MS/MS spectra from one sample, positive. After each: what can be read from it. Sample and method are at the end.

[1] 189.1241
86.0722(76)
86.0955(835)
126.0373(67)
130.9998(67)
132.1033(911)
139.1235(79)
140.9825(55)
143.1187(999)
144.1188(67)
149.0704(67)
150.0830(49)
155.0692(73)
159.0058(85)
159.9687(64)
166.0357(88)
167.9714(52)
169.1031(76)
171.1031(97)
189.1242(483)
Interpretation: Ion C8H17N2O3+, likely [M+H]+ of C8H16N2O3; structure open. Class: Carboxylic acids and derivatives. Retention 41 s.
Peak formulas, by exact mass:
- 189.1242: C8H17N2O3+ precursor
- 143.1187: C7H15N2O+ loss of CH2O2
- 132.1033: C6H14NO2+ loss of C2H3NO
- 86.0955: C5H12N+ loss of C3H5NO3
Possible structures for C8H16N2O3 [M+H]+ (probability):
- Gly-Ile, CCC(C)C(NC(=O)CN)C(=O)O: 0.15
- Gly-Leu, CC(C)CC(NC(=O)CN)C(=O)O: 0.12
- not listed: 0.73

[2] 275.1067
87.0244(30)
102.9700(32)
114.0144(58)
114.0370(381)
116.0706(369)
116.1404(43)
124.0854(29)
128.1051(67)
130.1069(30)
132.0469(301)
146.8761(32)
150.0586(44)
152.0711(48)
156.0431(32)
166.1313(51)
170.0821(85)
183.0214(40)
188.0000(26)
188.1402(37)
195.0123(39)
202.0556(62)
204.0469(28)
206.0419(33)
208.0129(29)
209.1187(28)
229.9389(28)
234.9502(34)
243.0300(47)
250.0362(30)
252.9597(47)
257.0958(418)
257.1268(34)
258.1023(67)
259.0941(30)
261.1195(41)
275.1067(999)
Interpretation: Ion C11H19N2O4S+, likely [M+H]+ of C11H18N2O4S; structure open. Class: Carboxylic acids and derivatives. Retention 51 s.
Peak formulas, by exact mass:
- 275.1067: C11H19N2O4S+ precursor
- 257.0958: C11H17N2O3S+ loss of H2O
- 204.0469: C11H10NOS+ loss of H9NO3
- 188.0000: C6H6NO4S+ loss of C5H13N
- 170.0821: C8H12NO3+ loss of C3H7NOS
- 152.0711: C8H10NO2+ loss of C3H9NO2S
- 150.0586: C5H12NO2S+ loss of C6H7NO2
- 132.0469: C5H10NOS+ loss of C6H9NO3
- 116.0706: C5H10NO2+ loss of C6H9NO2S
- 114.0370: C5H8NS+ loss of C6H11NO4

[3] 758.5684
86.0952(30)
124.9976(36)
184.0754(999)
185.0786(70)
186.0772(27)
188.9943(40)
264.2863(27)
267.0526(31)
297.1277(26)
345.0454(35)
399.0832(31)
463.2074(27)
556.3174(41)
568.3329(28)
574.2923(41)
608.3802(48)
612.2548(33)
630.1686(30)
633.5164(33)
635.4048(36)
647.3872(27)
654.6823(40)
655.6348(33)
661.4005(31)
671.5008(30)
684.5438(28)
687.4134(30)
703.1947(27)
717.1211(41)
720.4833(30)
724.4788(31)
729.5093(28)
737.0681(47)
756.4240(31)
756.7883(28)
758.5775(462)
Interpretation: PC 34:2, C42H80NO8P, [M+H]+; phosphatidylcholine by its class-specific fragments. Only the total of carbons and double bonds is known. Retention 387 s.
Peak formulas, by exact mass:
- 758.5775: C42H81NO8P+ precursor
- 184.0754: C12H10NO+

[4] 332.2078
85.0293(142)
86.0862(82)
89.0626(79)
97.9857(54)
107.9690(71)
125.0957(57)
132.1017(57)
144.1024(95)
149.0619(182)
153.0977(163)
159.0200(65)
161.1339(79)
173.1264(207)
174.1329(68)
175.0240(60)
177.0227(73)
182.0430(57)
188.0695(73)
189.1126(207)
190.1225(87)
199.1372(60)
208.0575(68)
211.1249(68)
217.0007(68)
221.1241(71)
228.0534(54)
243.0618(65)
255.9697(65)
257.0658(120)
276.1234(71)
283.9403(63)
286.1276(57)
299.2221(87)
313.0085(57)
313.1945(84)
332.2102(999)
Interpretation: CAR 9:1;O2, C16H29NO6, [M+H]+; acylcarnitine by its class-specific fragments. The places of the oxygens and of any double bond are not determined. Retention 150 s.
Peak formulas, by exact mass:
- 332.2102: C16H30NO6+ precursor
- 189.1126: C9H17O4+ loss of C7H13NO2
- 175.0240: C6H7O6+ loss of C10H23N
- 161.1339: C12H17+ loss of C4H13NO6
- 144.1024: C7H14NO2+ loss of C9H16O4
- 132.1017: C6H14NO2+
- 125.0957: C8H13O+
- 85.0293: C4H5O2+

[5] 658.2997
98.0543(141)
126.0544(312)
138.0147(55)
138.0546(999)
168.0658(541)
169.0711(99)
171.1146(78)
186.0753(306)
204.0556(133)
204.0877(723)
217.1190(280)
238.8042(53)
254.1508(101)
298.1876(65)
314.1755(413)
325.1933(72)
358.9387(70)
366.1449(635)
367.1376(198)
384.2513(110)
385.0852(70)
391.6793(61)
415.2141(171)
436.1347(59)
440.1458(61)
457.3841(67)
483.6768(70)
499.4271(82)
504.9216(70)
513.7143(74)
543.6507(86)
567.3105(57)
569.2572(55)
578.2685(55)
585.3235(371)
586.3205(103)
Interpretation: No annotation. Retention 119 s.

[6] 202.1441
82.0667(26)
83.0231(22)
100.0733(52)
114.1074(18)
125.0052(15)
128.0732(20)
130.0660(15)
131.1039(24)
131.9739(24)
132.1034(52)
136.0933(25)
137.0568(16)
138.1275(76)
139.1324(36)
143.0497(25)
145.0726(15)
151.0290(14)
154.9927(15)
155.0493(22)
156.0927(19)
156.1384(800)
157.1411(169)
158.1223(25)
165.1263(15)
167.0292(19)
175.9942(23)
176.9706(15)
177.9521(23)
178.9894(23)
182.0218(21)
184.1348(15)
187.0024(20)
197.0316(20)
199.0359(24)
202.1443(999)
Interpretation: Ion C10H20NO3+, likely [M+H]+ of C10H19NO3; structure open. Class: Carboxylic acids and derivatives. Retention 36 s.
Peak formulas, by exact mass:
- 202.1443: C10H20NO3+ precursor
- 156.1384: C9H18NO+ loss of CH2O2
- 138.1275: C9H16N+ loss of CH2O2 + H2O

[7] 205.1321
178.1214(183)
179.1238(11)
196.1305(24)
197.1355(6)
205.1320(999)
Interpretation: The ion is C10H18N2NaO+. Retention 182 s.
Peak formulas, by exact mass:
- 205.1320: C10H18N2NaO+ precursor
- 178.1214: C9H17NNaO+ loss of HCN

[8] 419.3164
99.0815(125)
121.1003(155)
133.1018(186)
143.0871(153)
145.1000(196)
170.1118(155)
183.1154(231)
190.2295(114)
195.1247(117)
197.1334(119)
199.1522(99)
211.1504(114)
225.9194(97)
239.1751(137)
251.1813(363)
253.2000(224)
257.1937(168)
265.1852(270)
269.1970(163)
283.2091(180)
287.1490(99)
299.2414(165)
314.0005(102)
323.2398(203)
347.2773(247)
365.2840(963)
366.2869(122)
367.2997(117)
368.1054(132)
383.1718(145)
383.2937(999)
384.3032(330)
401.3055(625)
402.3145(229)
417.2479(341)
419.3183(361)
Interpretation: The ion is C26H43O4+. Retention 248 s.
Peak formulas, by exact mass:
- 419.3183: C26H43O4+ precursor
- 401.3055: C26H41O3+ loss of H2O
- 383.2937: C26H39O2+ loss of 2 H2O
- 365.2840: C26H37O+ loss of 3 H2O
- 197.1334: C15H17+
- 183.1154: C14H15+
- 145.1000: C11H13+
- 133.1018: C10H13+
- 121.1003: C9H13+
- 99.0815: C6H11O+

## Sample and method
Species: Homo sapiens
MS platform: impact
Time: day 18
Extract: ethanol-water (9:1)
Clinical group: healthy
Material: feces
Method: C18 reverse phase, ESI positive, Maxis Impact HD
Title: Malawi Legume Study
Keywords: Stool, metabolomics
MassIVE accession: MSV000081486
